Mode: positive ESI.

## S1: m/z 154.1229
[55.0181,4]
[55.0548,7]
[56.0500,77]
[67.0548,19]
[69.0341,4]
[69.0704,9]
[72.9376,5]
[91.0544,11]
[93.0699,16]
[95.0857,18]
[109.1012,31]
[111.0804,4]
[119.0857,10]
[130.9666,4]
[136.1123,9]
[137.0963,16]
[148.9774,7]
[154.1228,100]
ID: Ion formula C9H16NO+; adduct and structure open. Observed at 2.8 min.
Candidates for C9H17NO2 [M+H-H2O]+, with the chance of each: gabapentin, NCC1(CC(=O)O)CCCCC1: 10%; 9-iminononanoic acid, N=CCCCCCCCC(=O)O: 4%; none of these: 86%
Peak formulas, by exact mass: 154.1228 = precursor; 137.0963 = C9H13O+ (loss of NH3); 136.1123 = C9H14N+ (loss of H2O); 119.0857 = C9H11+ (loss of H2O + NH3); 111.0804 = C7H11O+ (loss of C2H5N); 109.1012 = C8H13+ (loss of CH3NO); 95.0857 = C7H11+ (loss of C2H5NO); 93.0699 = C7H9+ (loss of C2H7NO); 91.0544 = C7H7+ (loss of C2H9NO); 69.0704 = C5H9+ (loss of C4H7NO); 69.0341 = C4H5O+ (loss of C5H11N); 67.0548 = C5H7+ (loss of C4H9NO); 56.0500 = C3H6N+ (loss of C6H10O); 55.0548 = C4H7+ (loss of C5H9NO); 55.0181 = C3H3O+ (loss of C6H13N)

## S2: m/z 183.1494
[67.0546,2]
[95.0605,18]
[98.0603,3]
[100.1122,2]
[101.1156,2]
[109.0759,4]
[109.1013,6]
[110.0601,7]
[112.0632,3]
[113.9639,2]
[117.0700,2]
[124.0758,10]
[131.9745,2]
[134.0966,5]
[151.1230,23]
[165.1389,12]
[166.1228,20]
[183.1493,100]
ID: Ion formula C10H19N2O+; adduct and structure open. Observed at 2.9 min.
Peak formulas, by exact mass: 183.1493 = precursor; 166.1228 = C10H16NO+ (loss of NH3); 165.1389 = C10H17N2+ (loss of H2O); 151.1230 = C9H15N2+ (loss of CH4O); 134.0966 = C9H12N+ (loss of CH7NO); 124.0758 = C7H10NO+ (loss of C3H9N); 110.0601 = C6H8NO+ (loss of C4H11N); 109.1013 = C8H13+ (loss of C2H6N2O); 109.0759 = C6H9N2+ (loss of C4H10O); 100.1122 = C6H14N+ (loss of C4H5NO); 98.0603 = C5H8NO+ (loss of C5H11N); 95.0605 = C5H7N2+ (loss of C5H12O); 67.0546 = C5H7+

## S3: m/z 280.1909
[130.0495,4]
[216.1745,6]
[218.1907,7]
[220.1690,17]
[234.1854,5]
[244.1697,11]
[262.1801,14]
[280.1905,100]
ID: C16H26NO3+; most likely C16H25NO3 as [M+H]+. No structure assigned. Observed at 2.9 min.
Candidates for C16H25NO3 [M+H]+, with the chance of each: 11-(5-formyl-1H-pyrrol-2-yl)undecanoic acid, O=Cc1ccc(CCCCCCCCCCC(=O)O)[nH]1: 41%; none of these: 59%
Peak formulas, by exact mass: 280.1905 = precursor; 262.1801 = C16H24NO2+ (loss of H2O); 244.1697 = C16H22NO+ (loss of 2 H2O); 234.1854 = C15H24NO+ (loss of CH2O2); 220.1690 = C14H22NO+ (loss of C2H4O2); 218.1907 = C15H24N+ (loss of CH2O3); 216.1745 = C15H22N+ (loss of CH2O2 + H2O); 130.0495 = C5H8NO3+

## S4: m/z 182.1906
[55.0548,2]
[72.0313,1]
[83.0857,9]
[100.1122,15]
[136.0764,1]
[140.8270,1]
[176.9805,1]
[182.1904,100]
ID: Ion formula C12H24N+; adduct and structure open. Observed at 3.0 min.
Peak formulas, by exact mass: 182.1904 = precursor; 100.1122 = C6H14N+ (loss of C6H10); 83.0857 = C6H11+ (loss of C6H13N); 55.0548 = C4H7+

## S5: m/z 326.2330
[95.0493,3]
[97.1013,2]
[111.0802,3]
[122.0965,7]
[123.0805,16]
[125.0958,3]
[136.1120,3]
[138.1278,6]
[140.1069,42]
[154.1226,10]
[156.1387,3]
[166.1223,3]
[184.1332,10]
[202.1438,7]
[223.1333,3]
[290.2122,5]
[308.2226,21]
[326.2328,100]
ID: Ion formula C18H32NO4+; adduct and structure open. Observed at 3.0 min.
Peak formulas, by exact mass: 326.2328 = precursor; 308.2226 = C18H30NO3+ (loss of H2O); 290.2122 = C18H28NO2+ (loss of 2 H2O); 223.1333 = C13H19O3+; 202.1438 = C10H20NO3+; 184.1332 = C10H18NO2+; 166.1223 = C10H16NO+; 156.1387 = C9H18NO+; 154.1226 = C9H16NO+; 140.1069 = C8H14NO+; 138.1278 = C9H16N+; 136.1120 = C9H14N+; 125.0958 = C8H13O+; 123.0805 = C8H11O+; 122.0965 = C8H12N+; 111.0802 = C7H11O+; 97.1013 = C7H13+; 95.0493 = C6H7O+

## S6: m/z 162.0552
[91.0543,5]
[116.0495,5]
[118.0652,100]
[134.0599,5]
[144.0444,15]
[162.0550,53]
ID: Neutral formula C9H7NO2 ([M+H]+); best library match Indole-3-carboxylic acid, SMILES O=C(O)c1c[nH]c2ccccc12. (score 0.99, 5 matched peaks). Observed at 3.0 min.
Peak formulas, by exact mass: 162.0550 = precursor; 144.0444 = C9H6NO+ (loss of H2O); 134.0599 = C8H8NO+ (loss of CO); 118.0652 = C8H8N+ (loss of CO2); 116.0495 = C8H6N+ (loss of CH2O2); 91.0543 = C7H7+ (loss of C2HNO2)

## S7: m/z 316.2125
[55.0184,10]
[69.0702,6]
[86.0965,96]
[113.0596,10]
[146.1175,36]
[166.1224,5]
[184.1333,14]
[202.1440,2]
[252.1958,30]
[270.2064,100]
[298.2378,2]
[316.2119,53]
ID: C16H30NO5+; most likely C16H29NO5 as [M+H]+. No structure assigned. Observed at 3.0 min.
Candidates for C16H29NO5 [M+H]+, with the chance of each: CC(C)CC(NC(=O)CCCCCCCCC(=O)O)C(=O)O (in silico): 9%; CCC(C)C(NC(=O)CCCCCCCCC(=O)O)C(=O)O (in silico): 5%; CCCCCCCC(=O)N(C(=O)CO)C(C(=O)O)C(C)CC (in silico): 3%; none of these: 83%
Peak formulas, by exact mass: 316.2119 = precursor; 270.2064 = C15H28NO3+ (loss of CH2O2); 252.1958 = C15H26NO2+ (loss of CH2O2 + H2O); 184.1333 = C10H18NO2+; 166.1224 = C10H16NO+; 146.1175 = C7H16NO2+; 113.0596 = C6H9O2+; 86.0965 = C5H12N+; 69.0702 = C5H9+; 55.0184 = C3H3O+

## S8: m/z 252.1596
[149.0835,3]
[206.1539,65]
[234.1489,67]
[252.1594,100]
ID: C14H22NO3+; most likely C14H21NO3 as [M+H]+. No structure assigned. Observed at 3.0 min.
Candidates for C14H21NO3 [M+H]+, with the chance of each: CC(C)CC(NCCc1ccc(O)cc1)C(=O)O: 10%; 8-(5-hydroxy-6-methyl-2-pyridinyl)octanoic acid, Cc1nc(CCCCCCCC(=O)O)ccc1O: 6%; 2-[(2-hydroxy-2-phenylethyl)amino]-4-methylpentanoic acid, CC(C)CC(NCC(O)c1ccccc1)C(=O)O: 5%; none of these: 79%
Peak formulas, by exact mass: 252.1594 = precursor; 234.1489 = C14H20NO2+ (loss of H2O); 206.1539 = C13H20NO+ (loss of CH2O2)

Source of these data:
Source given for the study: environmental samples
Instrument: Q Exactive
Method: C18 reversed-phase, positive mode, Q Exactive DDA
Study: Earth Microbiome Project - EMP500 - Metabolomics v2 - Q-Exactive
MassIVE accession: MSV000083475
